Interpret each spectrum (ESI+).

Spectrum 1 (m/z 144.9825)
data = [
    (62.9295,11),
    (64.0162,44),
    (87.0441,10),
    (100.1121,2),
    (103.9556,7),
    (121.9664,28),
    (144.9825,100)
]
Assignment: Unknown. RT 393 s.

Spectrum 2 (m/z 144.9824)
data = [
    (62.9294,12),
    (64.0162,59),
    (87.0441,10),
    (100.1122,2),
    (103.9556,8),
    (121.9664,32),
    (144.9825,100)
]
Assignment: Not annotated. RT 403 s.

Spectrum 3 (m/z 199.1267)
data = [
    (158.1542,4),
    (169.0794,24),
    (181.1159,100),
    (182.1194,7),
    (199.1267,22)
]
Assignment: Unknown. RT 404 s.

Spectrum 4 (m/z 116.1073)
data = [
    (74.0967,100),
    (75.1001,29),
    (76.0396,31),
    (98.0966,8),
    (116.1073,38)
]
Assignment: The ion is C6H14NO+. RT 409 s.
Peak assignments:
74.0967: C4H12N+ (loss of C2H2O)
98.0966: C6H12N+ (loss of H2O)
116.1073: precursor

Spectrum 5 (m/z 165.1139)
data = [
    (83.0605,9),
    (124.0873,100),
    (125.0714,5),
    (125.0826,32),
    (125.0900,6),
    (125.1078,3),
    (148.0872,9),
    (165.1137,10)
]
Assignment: The ion is C8H13N4+. RT 410 s.
Peak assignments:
83.0605: C4H7N2+ (loss of C4H6N2)
124.0873: C6H10N3+ (loss of C2H3N)
125.0826: C5H9N4+ (loss of C3H4)
148.0872: C8H10N3+ (loss of NH3)
165.1137: precursor

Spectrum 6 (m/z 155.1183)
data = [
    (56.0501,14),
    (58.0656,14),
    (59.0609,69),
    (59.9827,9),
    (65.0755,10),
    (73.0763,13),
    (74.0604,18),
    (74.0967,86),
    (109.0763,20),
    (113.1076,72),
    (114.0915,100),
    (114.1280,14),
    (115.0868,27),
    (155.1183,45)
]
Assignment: The ion is C8H15N2O+. RT 411 s.
Peak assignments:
56.0501: C3H6N+ (loss of C5H9NO)
58.0656: C3H8N+ (loss of C5H7NO)
59.0609: C2H7N2+ (loss of C6H8O)
73.0763: C3H9N2+ (loss of C5H6O)
74.0604: C3H8NO+ (loss of C5H7N)
74.0967: C4H12N+ (loss of C4H3NO)
109.0763: C6H9N2+ (loss of C2H6O)
113.1076: C6H13N2+ (loss of C2H2O)
114.0915: C6H12NO+ (loss of C2H3N)
115.0868: C5H11N2O+ (loss of C3H4)
155.1183: precursor

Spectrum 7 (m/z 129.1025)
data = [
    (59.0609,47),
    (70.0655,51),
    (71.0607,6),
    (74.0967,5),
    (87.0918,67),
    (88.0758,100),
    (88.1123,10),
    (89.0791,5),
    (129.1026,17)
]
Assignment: The ion is C6H13N2O+. RT 413 s.
Peak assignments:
59.0609: C2H7N2+ (loss of C4H6O)
70.0655: C4H8N+ (loss of C2H5NO)
71.0607: C3H7N2+ (loss of C3H6O)
74.0967: C4H12N+ (loss of C2HNO)
87.0918: C4H11N2+ (loss of C2H2O)
88.0758: C4H10NO+ (loss of C2H3N)
129.1026: precursor

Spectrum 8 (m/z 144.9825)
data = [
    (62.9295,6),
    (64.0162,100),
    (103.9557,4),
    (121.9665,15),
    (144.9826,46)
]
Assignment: Unassigned. RT 413 s.

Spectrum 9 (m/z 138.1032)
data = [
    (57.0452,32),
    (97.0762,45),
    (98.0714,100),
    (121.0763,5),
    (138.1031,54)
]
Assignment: The ion is C7H12N3+. RT 415 s.
Peak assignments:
57.0452: C2H5N2+ (loss of C5H7N)
97.0762: C5H9N2+ (loss of C2H3N)
98.0714: C4H8N3+ (loss of C3H4)
121.0763: C7H9N2+ (loss of NH3)
138.1031: precursor

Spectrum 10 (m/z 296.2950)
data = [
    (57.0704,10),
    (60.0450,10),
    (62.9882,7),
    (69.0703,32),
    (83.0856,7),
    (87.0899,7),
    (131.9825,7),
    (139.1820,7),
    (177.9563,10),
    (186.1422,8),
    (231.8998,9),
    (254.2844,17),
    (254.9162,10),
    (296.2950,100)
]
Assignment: The ion is C19H38NO+. RT 417 s.
Peak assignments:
57.0704: C4H9+
60.0450: C2H6NO+
69.0703: C5H9+
83.0856: C6H11+
254.2844: C17H36N+ (loss of C2H2O)
296.2950: precursor

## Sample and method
Organism or sample type: Staphylococcus aureus
MS platform: Q Exactive
Study design: Exometabolomics of Staphylococcus aureus USA300 grown in two media, RPMI with 10% LB and cation-adjusted Mueller-Hinton broth.
Preparation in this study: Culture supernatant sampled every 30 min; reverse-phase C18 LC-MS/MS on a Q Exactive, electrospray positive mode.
Strain: USA300
Time: 150 min
Method: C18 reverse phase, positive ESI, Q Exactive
Material: culture supernatant
Medium: cation-adjusted Mueller-Hinton broth
Data set: U01 Staphylococcus Aureus USA300 Orbitrap Tandem MS
